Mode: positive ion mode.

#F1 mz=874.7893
abundant (> 30 %) at m/z 575.5025 [C37H67O4+] 787.6050 874.7794 [C55H104NO6+ precursor].
less abundant (5–30 %) at m/z 601.5167 [C39H69O4+] 603.5365 [C39H71O4+] 786.6029.
low abundance (≤ 5 %) at m/z 184.0715 573.4855 577.5090 839.6971 857.6786 857.7501.
Assignment: [M+NH4]+ of TG 52:3, C55H100O6 (rule-based lipid annotation). Retention 429 s.

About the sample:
Sample origin: Aedes albopictus
Treatment: long day photoperiod (16h light:8h dark), non-diapause
Method: QTOF positive mode
Time: 11 days post-oviposition
Material: eggs
Title: Metabolomics Workbench ST000722 - GNPS - Metabolomics of Diapause in Aedes albopictus
